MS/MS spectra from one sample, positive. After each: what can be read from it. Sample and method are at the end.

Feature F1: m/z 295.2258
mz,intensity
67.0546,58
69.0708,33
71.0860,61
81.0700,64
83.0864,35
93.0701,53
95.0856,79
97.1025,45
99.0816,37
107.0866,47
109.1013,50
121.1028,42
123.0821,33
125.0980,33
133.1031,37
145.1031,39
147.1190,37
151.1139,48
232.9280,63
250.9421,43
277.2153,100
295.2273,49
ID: The ion is C18H31O3+. Confidence 0.99. Observed at 232 s.
Peak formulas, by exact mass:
- 67.0546 C5H7+
- 69.0708 C5H9+
- 71.0860 C5H11+
- 81.0700 C6H9+
- 83.0864 C6H11+
- 93.0701 C7H9+
- 95.0856 C7H11+
- 99.0816 C6H11O+ (C12H20O2 lost)
- 107.0866 C8H11+ (C10H20O3 lost)
- 109.1013 C8H13+ (C10H18O3 lost)
- 277.2153 C18H29O2+ (H2O lost)
- 295.2273 C18H31O3+ precursor

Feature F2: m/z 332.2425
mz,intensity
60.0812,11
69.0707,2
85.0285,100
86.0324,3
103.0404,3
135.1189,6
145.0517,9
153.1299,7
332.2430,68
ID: Lipid: CAR 10:0;O (C17H33NO5, [M+H]+). Only the carbons, unsaturation and extra oxygens of the chain are known. Observed at 204 s.
Peak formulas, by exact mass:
- 60.0812 C3H10N+
- 85.0285 C4H5O2+
- 332.2430 C17H34NO5+ precursor

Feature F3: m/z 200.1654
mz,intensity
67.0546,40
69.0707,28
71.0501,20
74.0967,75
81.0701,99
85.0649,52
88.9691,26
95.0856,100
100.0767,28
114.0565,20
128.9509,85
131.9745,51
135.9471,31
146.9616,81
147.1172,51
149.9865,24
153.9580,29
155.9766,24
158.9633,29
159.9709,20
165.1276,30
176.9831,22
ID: The ion is C11H22NO2+. Confidence 0.94. Observed at 199 s.
Peak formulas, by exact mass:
- 67.0546 C5H7+ (C6H15NO2 lost)
- 69.0707 C5H9+ (C6H13NO2 lost)
- 71.0501 C4H7O+ (C7H15NO lost)
- 74.0967 C4H12N+ (C7H10O2 lost)
- 81.0701 C6H9+ (C5H13NO2 lost)
- 85.0649 C5H9O+ (C6H13NO lost)
- 95.0856 C7H11+ (C4H11NO2 lost)
- 100.0767 C5H10NO+ (C6H12O lost)
- 147.1172 C11H15+ (2 H2O + NH3 lost)
- 165.1276 C11H17O+ (H2O + NH3 lost)
Possible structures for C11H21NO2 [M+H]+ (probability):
- 10-oxoundecanamide, CC(=O)CCCCCCCCC(N)=O, p=0.15
- 11-oxoundecanamide, NC(=O)CCCCCCCCCC=O, p=0.08
- other, p=0.77

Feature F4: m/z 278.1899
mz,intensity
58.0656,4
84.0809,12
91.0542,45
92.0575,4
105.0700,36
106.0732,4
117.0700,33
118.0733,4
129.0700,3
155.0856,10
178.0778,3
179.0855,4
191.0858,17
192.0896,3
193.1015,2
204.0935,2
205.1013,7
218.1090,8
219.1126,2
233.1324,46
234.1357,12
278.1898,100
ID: Putatively Amitriptyline (C20H23N, [M+H]+): CN(C)CCC=C1c2ccccc2CCc2ccccc21. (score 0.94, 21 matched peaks). Observed at 227 s.
Peak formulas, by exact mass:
- 58.0656 C3H8N+ dimethyliminium
- 84.0809 C5H10N+ (C15H14 lost)
- 91.0542 C7H7+ benzyl/tropylium
- 105.0700 C8H9+ (C12H15N lost)
- 117.0700 C9H9+ (C11H15N lost)
- 129.0700 C10H9+ (C10H15N lost)
- 155.0856 C12H11+ (C8H13N lost)
- 179.0855 C14H11+ (C6H13N lost)
- 191.0858 C15H11+ (C5H13N lost)
- 193.1015 C15H13+ (C5H11N lost)
- 205.1013 C16H13+ (C4H11N lost)
- 218.1090 C17H14+•
- 233.1324 C18H17+ (C2H7N lost)
- 278.1898 C20H24N+ precursor

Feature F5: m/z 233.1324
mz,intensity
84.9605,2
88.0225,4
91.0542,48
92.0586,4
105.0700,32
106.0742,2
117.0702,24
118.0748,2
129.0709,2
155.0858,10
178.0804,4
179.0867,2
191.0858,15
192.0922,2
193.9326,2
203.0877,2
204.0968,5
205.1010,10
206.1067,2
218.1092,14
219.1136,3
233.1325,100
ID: The ion is C18H17+. Confidence 1.00. Observed at 229 s.
Peak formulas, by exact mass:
- 91.0542 C7H7+ (C11H10 lost)
- 105.0700 C8H9+ (C10H8 lost)
- 117.0702 C9H9+ (C9H8 lost)
- 129.0709 C10H9+ (C8H8 lost)
- 155.0858 C12H11+ (C6H6 lost)
- 191.0858 C15H11+ (C3H6 lost)
- 205.1010 C16H13+ (C2H4 lost)
- 218.1092 C17H14+•
- 233.1325 C18H17+ precursor

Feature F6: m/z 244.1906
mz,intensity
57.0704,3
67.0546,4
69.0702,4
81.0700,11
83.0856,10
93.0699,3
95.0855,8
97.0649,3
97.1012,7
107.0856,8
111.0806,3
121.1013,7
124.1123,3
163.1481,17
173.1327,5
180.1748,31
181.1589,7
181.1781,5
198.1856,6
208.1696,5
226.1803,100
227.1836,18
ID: Likely formula C13H25NO3 ([M+H]+, ion C13H26NO3+). Likely class: Fatty Acyls. Confidence 0.98. Observed at 228 s.
Peak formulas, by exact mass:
- 81.0700 C6H9+ (C7H17NO3 lost)
- 83.0856 C6H11+ (C7H15NO3 lost)
- 95.0855 C7H11+ (C6H15NO3 lost)
- 97.1012 C7H13+ (C6H13NO3 lost)
- 107.0856 C8H11+ (C5H15NO3 lost)
- 121.1013 C9H13+ (C4H13NO3 lost)
- 163.1481 C12H19+ (CH7NO3 lost)
- 173.1327 C13H17+ (H9NO3 lost)
- 180.1748 C12H22N+ (CH2O2 + H2O lost)
- 181.1589 C12H21O+ (CH5NO2 lost)
- 198.1856 C12H24NO+ (CH2O2 lost)
- 208.1696 C13H22NO+ (2 H2O lost)
- 226.1803 C13H24NO2+ (H2O lost)
Possible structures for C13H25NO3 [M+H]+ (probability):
- 13-amino-13-oxotridecanoic acid, NC(=O)CCCCCCCCCCCC(=O)O (in silico), p=0.21
- other, p=0.79

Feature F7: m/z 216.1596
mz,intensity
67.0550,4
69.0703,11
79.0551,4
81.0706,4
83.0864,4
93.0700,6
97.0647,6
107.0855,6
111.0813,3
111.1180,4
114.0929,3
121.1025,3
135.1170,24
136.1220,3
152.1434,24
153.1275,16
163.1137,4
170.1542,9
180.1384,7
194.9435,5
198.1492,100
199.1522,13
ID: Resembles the [M+H]+ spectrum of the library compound (CCCC(C)CC(CN)CC(=O)O, m/z 188.1645); the precursor differs by +CO. That gives C11H21NO3 ([M+H]+). The formula is firmer than the structure. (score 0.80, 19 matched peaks). Observed at 185 s.
Peak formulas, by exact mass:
- 67.0550 C5H7+ (C6H15NO3 lost)
- 69.0703 C5H9+ (C6H13NO3 lost)
- 79.0551 C6H7+ (C5H15NO3 lost)
- 81.0706 C6H9+ (C5H13NO3 lost)
- 83.0864 C6H11+ (C5H11NO3 lost)
- 93.0700 C7H9+ (C4H13NO3 lost)
- 97.0647 C6H9O+ (C5H13NO2 lost)
- 107.0855 C8H11+ (C3H11NO3 lost)
- 111.0813 C7H11O+ (C4H11NO2 lost)
- 135.1170 C10H15+ (CH7NO3 lost)
- 152.1434 C10H18N+ (CH2O2 + H2O lost)
- 153.1275 C10H17O+ (CH5NO2 lost)
- 170.1542 C10H20NO+ (CH2O2 lost)
- 180.1384 C11H18NO+ (2 H2O lost)
- 198.1492 C11H20NO2+ (H2O lost)

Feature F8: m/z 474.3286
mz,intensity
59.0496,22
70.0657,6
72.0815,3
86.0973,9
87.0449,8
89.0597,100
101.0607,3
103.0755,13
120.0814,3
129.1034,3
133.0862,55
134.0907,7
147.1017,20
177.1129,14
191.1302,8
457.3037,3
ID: Likely formula C21H44O10 ([M+NH4]+, ion C21H48NO10+). Likely class: Organooxygen compounds. Confidence 0.98. Observed at 166 s.
Peak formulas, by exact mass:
- 59.0496 C3H7O+
- 87.0449 C4H7O2+
- 89.0597 C4H9O2+
- 103.0755 C5H11O2+
- 133.0862 C6H13O3+
- 147.1017 C7H15O3+
- 177.1129 C8H17O4+
Possible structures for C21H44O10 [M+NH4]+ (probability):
- CCOCCOCCOCCOCCOCCOCCOCCOCCOCCOC, p=0.12
- other, p=0.88

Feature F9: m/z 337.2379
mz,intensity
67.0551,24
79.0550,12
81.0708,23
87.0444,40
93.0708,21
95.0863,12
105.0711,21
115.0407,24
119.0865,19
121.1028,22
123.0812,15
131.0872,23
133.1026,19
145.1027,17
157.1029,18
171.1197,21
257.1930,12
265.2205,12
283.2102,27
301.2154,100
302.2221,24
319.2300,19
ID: The ion is C20H33O4+. This ion alone may not settle the call. Confidence 0.98. Observed at 233 s.
Peak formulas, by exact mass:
- 67.0551 C5H7+
- 79.0550 C6H7+
- 81.0708 C6H9+
- 87.0444 C4H7O2+
- 93.0708 C7H9+
- 95.0863 C7H11+
- 105.0711 C8H9+
- 119.0865 C9H11+
- 123.0812 C8H11O+
- 301.2154 C20H29O2+ (2 H2O lost)

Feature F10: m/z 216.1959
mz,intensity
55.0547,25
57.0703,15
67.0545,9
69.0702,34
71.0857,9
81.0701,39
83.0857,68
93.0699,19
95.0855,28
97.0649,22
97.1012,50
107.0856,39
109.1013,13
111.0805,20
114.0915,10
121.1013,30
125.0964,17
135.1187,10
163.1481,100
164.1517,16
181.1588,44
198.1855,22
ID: The ion is C12H26NO2+. Confidence 1.00. Observed at 212 s.
Peak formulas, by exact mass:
- 55.0547 C4H7+ (C8H19NO2 lost)
- 57.0703 C4H9+ (C8H17NO2 lost)
- 67.0545 C5H7+ (C7H19NO2 lost)
- 69.0702 C5H9+ (C7H17NO2 lost)
- 71.0857 C5H11+ (C7H15NO2 lost)
- 81.0701 C6H9+ (C6H17NO2 lost)
- 83.0857 C6H11+ (C6H15NO2 lost)
- 93.0699 C7H9+ (C5H17NO2 lost)
- 95.0855 C7H11+ (C5H15NO2 lost)
- 97.0649 C6H9O+ (C6H17NO lost)
- 97.1012 C7H13+ (C5H13NO2 lost)
- 107.0856 C8H11+ (C4H15NO2 lost)
- 109.1013 C8H13+ (C4H13NO2 lost)
- 111.0805 C7H11O+ (C5H15NO lost)
- 114.0915 C6H12NO+ (C6H14O lost)
- 121.1013 C9H13+ (C3H13NO2 lost)
- 163.1481 C12H19+ (2 H2O + NH3 lost)
- 181.1588 C12H21O+ (H2O + NH3 lost)
- 198.1855 C12H24NO+ (H2O lost)

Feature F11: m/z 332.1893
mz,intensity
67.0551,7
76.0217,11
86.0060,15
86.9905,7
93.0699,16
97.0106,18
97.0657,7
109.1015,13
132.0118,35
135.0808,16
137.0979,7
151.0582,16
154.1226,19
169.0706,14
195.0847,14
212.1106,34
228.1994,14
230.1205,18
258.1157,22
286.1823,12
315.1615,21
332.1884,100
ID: Likely formula C16H29NO4S ([M+H]+, ion C16H30NO4S+). Confidence 0.83. Observed at 239 s.
Peak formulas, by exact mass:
- 67.0551 C5H7+
- 76.0217 C2H6NS+
- 86.0060 C3H4NS+
- 86.9905 C3H3OS+
- 93.0699 C7H9+
- 97.0106 C5H5S+
- 97.0657 C6H9O+
- 109.1015 C8H13+
- 132.0118 C4H6NO2S+
- 135.0808 C9H11O+ (C7H19NO3S lost)
- 151.0582 C9H11S+ (C7H19NO4 lost)
- 154.1226 C9H16NO+ (C7H14O3S lost)
- 212.1106 C11H18NOS+ (C5H12O3 lost)
- 230.1205 C11H20NO2S+ (C5H10O2 lost)
- 258.1157 C12H20NO3S+ (C4H10O lost)
- 286.1823 C15H28NO2S+ (CH2O2 lost)
- 315.1615 C16H27O4S+ (NH3 lost)
- 332.1884 C16H30NO4S+ precursor
Possible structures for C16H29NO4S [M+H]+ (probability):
- CCCCOC(=O)CCCCCCCC1NC(C(=O)O)CS1 (in silico), p=0.15
- other, p=0.85

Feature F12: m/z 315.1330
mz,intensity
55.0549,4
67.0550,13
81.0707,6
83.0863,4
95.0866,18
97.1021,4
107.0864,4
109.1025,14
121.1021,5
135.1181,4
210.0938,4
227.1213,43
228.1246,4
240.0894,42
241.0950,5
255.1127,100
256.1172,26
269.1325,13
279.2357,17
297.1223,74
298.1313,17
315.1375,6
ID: Likely formula C17H18N2O4 ([M+H]+, ion C17H19N2O4+). Confidence 0.93. Observed at 212 s.
Peak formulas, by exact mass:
- 55.0549 C4H7+
- 67.0550 C5H7+
- 81.0707 C6H9+
- 83.0863 C6H11+
- 95.0866 C7H11+
- 97.1021 C7H13+
- 107.0864 C8H11+
- 121.1021 C9H13+ (C8H6N2O4 lost)
- 240.0894 C14H12N2O2+•
- 255.1127 C15H15N2O2+ (C2H4O2 lost)
- 297.1223 C17H17N2O3+ (H2O lost)
- 298.1313 C17H18N2O3+•
- 315.1375 C17H19N2O4+ precursor

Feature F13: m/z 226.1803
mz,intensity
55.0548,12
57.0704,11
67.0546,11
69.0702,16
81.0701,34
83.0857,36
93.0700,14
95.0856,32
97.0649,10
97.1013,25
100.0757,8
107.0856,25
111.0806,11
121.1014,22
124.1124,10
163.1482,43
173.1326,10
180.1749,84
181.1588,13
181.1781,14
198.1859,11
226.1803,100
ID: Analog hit: FA 13:1;O2 | [M+H-H2O]+ | delta -0.9840 | +HN -O. Ion formula C13H24NO2+. Most simply O replaced by NH (such as acid to amide), position undetermined. The formula is firmer than the structure. Observed at 229 s.
Peak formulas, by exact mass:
- 55.0548 C4H7+ (C9H17NO2 lost)
- 57.0704 C4H9+ (C9H15NO2 lost)
- 67.0546 C5H7+ (C8H17NO2 lost)
- 69.0702 C5H9+ (C8H15NO2 lost)
- 81.0701 C6H9+ (C7H15NO2 lost)
- 83.0857 C6H11+ (C7H13NO2 lost)
- 93.0700 C7H9+ (C6H15NO2 lost)
- 95.0856 C7H11+ (C6H13NO2 lost)
- 97.0649 C6H9O+ (C7H15NO lost)
- 97.1013 C7H13+ (C6H11NO2 lost)
- 100.0757 C5H10NO+ (C8H14O lost)
- 107.0856 C8H11+ (C5H13NO2 lost)
- 111.0806 C7H11O+ (C6H13NO lost)
- 121.1014 C9H13+ (C4H11NO2 lost)
- 124.1124 C8H14N+ (C5H10O2 lost)
- 163.1482 C12H19+ (CH5NO2 lost)
- 180.1749 C12H22N+ (CH2O2 lost)
- 181.1588 C12H21O+ (CH3NO lost)
- 226.1803 C13H24NO2+ precursor

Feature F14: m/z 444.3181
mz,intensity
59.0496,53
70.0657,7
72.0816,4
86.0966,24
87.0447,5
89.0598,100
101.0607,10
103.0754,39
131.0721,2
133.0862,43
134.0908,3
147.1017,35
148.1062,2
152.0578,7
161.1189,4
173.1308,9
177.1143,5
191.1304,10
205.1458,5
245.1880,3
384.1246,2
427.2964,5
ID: The ion is C20H46NO9+. Likely class: Organooxygen compounds. Confidence 0.98. Observed at 174 s.
Peak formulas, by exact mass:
- 59.0496 C3H7O+
- 87.0447 C4H7O2+
- 89.0598 C4H9O2+
- 101.0607 C5H9O2+
- 103.0754 C5H11O2+
- 133.0862 C6H13O3+
- 147.1017 C7H15O3+
- 191.1304 C12H17NO+•

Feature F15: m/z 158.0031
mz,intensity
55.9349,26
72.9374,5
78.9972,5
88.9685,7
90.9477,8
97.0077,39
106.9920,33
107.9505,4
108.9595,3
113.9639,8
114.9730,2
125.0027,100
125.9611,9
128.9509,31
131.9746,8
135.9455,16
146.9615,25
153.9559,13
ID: No annotation. Observed at 171 s.

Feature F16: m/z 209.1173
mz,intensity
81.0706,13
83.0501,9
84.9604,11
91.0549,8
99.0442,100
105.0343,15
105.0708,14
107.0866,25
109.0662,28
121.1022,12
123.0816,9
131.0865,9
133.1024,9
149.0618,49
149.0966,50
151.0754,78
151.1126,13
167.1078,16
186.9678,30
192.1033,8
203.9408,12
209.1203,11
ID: The ion is C12H17O3+. Confidence 0.99. Observed at 178 s.
Peak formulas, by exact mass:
- 81.0706 C6H9+ (C6H8O3 lost)
- 83.0501 C5H7O+ (C7H10O2 lost)
- 91.0549 C7H7+ (C5H10O3 lost)
- 99.0442 C5H7O2+ (C7H10O lost)
- 105.0343 C7H5O+ (C5H12O2 lost)
- 105.0708 C8H9+ (C4H8O3 lost)
- 107.0866 C8H11+ (C4H6O3 lost)
- 121.1022 C9H13+ (C3H4O3 lost)
- 123.0816 C8H11O+ (C4H6O2 lost)
- 131.0865 C10H11+ (C2H6O3 lost)
- 133.1024 C10H13+ (C2H4O3 lost)
- 149.0966 C10H13O+ (C2H4O2 lost)
- 151.0754 C9H11O2+ (C3H6O lost)
- 151.1126 C10H15O+ (C2H2O2 lost)
- 167.1078 C10H15O2+ (C2H2O lost)

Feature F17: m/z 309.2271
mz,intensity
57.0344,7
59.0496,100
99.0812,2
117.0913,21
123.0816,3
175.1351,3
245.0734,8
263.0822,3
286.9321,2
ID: Likely formula C15H32O6 ([M+H]+, ion C15H33O6+). Likely class: Organooxygen compounds. Confidence 0.98. Observed at 173 s.
Peak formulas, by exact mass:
- 57.0344 C3H5O+
- 59.0496 C3H7O+
- 117.0913 C6H13O2+ (C9H20O4 lost)
Possible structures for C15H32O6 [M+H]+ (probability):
- PPG (5), CC(O)COC(C)COC(C)COC(C)COC(C)CO, p=0.28
- CC(O)COCC(C)OC(C)COCC(C)OC(C)CO, p=0.08
- CC(O)COC(C)COCC(C)OCC(C)OCC(C)O, p=0.04
- OCCCOCCCOCCCOCCCOCCCO, p=0.03
- other, p=0.57

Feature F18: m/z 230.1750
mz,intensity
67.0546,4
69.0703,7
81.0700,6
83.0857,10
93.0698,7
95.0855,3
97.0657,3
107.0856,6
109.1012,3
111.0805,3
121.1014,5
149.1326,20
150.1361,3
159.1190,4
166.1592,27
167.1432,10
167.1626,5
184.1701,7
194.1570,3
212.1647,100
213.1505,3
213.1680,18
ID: Likely formula C12H23NO3 ([M+H]+, ion C12H24NO3+). Likely class: Fatty Acyls. Confidence 0.97. Observed at 208 s.
Peak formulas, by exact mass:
- 69.0703 C5H9+ (C7H15NO3 lost)
- 81.0700 C6H9+ (C6H15NO3 lost)
- 83.0857 C6H11+ (C6H13NO3 lost)
- 93.0698 C7H9+ (C5H15NO3 lost)
- 107.0856 C8H11+ (C4H13NO3 lost)
- 121.1014 C9H13+ (C3H11NO3 lost)
- 149.1326 C11H17+ (CH7NO3 lost)
- 166.1592 C11H20N+ (CH2O2 + H2O lost)
- 167.1432 C11H19O+ (CH5NO2 lost)
- 184.1701 C11H22NO+ (CH2O2 lost)
- 212.1647 C12H22NO2+ (H2O lost)
Possible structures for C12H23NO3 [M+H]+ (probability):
- 12-amino-12-oxododecanoic acid, NC(=O)CCCCCCCCCCC(=O)O (in silico), p=0.21
- other, p=0.79

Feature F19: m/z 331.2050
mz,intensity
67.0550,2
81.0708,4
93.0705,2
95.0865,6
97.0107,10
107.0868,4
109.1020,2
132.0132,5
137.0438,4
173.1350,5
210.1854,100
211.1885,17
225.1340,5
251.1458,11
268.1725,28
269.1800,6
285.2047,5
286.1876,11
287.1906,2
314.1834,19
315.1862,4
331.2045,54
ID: The ion is C16H31N2O3S+. Likely class: Carboxylic acids and derivatives. Confidence 0.96. Observed at 194 s.
Peak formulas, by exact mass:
- 95.0865 C7H11+
- 97.0107 C5H5S+
- 173.1350 C10H21S+ (C6H10N2O3 lost)
- 210.1854 C13H24NO+ (C3H7NO2S lost)
- 251.1458 C15H23OS+ (CH8N2O2 lost)
- 268.1725 C15H26NOS+ (CH5NO2 lost)
- 331.2045 C16H31N2O3S+ precursor

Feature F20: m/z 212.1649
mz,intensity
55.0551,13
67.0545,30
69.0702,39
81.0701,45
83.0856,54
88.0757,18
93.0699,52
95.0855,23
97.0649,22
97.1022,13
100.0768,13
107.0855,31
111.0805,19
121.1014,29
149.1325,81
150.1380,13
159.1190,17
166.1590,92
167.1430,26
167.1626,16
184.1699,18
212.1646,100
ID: Level 3: related to the [M+H-H2O]+ ion of Dodecanedioic acid, O=C(O)CCCCCCCCCCC(=O)O, with +HN -O (-0.9840 Da). That gives C12H22NO2+. Suggests O replaced by NH (such as acid to amide). The formula is firmer than the structure. Co-elutes with F18, which gives this ion as a fragment: possibly formed in the source. Observed at 207 s.
Peak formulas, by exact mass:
- 55.0551 C4H7+ (C8H15NO2 lost)
- 67.0545 C5H7+ (C7H15NO2 lost)
- 69.0702 C5H9+ (C7H13NO2 lost)
- 81.0701 C6H9+ (C6H13NO2 lost)
- 83.0856 C6H11+ (C6H11NO2 lost)
- 88.0757 C4H10NO+ (C8H12O lost)
- 93.0699 C7H9+ (C5H13NO2 lost)
- 95.0855 C7H11+ (C5H11NO2 lost)
- 97.0649 C6H9O+ (C6H13NO lost)
- 97.1022 C7H13+ (C5H9NO2 lost)
- 107.0855 C8H11+ (C4H11NO2 lost)
- 111.0805 C7H11O+ (C5H11NO lost)
- 121.1014 C9H13+ (C3H9NO2 lost)
- 149.1325 C11H17+ (CH5NO2 lost)
- 166.1590 C11H20N+ (CH2O2 lost)
- 167.1430 C11H19O+ (CH3NO lost)
- 212.1646 C12H22NO2+ precursor

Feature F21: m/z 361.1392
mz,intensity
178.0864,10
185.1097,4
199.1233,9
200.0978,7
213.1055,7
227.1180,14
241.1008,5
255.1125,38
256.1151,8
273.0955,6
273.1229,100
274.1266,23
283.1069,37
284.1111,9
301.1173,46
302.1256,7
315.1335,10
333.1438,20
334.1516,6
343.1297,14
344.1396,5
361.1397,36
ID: Likely formula C18H20N2O6 ([M+H]+, ion C18H21N2O6+). Confidence 0.97. Observed at 176 s.
Peak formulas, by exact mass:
- 178.0864 C10H12NO2+ (C8H9NO4 lost)
- 199.1233 C13H15N2+ (C5H6O6 lost)
- 227.1180 C14H15N2O+ (C4H6O5 lost)
- 255.1125 C15H15N2O2+ (C3H6O4 lost)
- 273.1229 C15H17N2O3+ (C3H4O3 lost)
- 283.1069 C16H15N2O3+ (C2H6O3 lost)
- 301.1173 C16H17N2O4+ (C2H4O2 lost)
- 315.1335 C17H19N2O4+ (CH2O2 lost)
- 333.1438 C17H21N2O5+ (CO lost)
- 343.1297 C18H19N2O5+ (H2O lost)
- 361.1397 C18H21N2O6+ precursor
Possible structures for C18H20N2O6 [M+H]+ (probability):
- CC1=C(CCC(=O)O)C(=Cc2[nH]c(C=O)c(C)c2CCC(=O)O)NC1=O (in silico), p=0.09
- Cc1c(-c2[nH]c(C=O)c(CCC(=O)O)c2C)[nH]c(C=O)c1CCC(=O)O (in silico), p=0.03
- Cc1c(C=O)[nH]c(-c2[nH]c(C=O)c(C)c2CCC(=O)O)c1CCC(=O)O (in silico), p=0.03
- other, p=0.85

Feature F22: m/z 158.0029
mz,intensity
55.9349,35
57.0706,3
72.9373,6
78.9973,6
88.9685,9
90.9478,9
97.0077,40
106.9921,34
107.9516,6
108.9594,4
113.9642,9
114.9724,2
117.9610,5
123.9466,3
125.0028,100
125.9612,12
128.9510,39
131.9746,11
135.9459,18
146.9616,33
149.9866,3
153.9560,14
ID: No confident match or formula. Observed at 226 s.

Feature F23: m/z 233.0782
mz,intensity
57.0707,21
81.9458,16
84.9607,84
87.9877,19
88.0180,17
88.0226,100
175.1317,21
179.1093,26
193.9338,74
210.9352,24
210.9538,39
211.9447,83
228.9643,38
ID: Unknown. Observed at 181 s.

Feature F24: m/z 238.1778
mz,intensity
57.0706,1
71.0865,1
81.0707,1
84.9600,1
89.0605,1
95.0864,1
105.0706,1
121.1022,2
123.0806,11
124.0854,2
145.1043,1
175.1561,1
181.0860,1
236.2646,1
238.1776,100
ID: The ion is C12H25NNaO2+. This ion alone may not settle the call. Confidence 0.98. Observed at 212 s.
Peak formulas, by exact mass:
- 57.0706 C4H9+ (C8H16NNaO2 lost)
- 71.0865 C5H11+ (C7H14NNaO2 lost)
- 81.0707 C6H9+ (C6H16NNaO2 lost)
- 95.0864 C7H11+ (C5H14NNaO2 lost)
- 105.0706 C8H9+ (C4H16NNaO2 lost)
- 121.1022 C9H13+ (C3H12NNaO2 lost)
- 123.0806 C8H11O+ (C4H14NNaO lost)
- 238.1776 C12H25NNaO2+ precursor

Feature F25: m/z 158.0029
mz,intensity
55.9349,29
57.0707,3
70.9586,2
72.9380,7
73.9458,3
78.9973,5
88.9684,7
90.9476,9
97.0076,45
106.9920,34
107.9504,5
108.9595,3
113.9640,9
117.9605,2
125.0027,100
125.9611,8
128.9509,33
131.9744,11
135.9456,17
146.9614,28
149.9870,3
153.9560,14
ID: No annotation. Observed at 195 s.

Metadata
Organism or sample type: Mus musculus
MS platform: Q-Exactive
Preparation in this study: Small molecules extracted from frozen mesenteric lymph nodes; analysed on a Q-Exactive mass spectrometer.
Treatment: IHH exposure in chamber
Medium: high-fat diet
Latitude and longitude as deposited: 32.84 N, 117.26 W
Genotype: LDLR knockout
Time: 4 weeks
Material: mesenteric lymph node
Data set: Mouse Mesenteric Lymph Node Metabolites
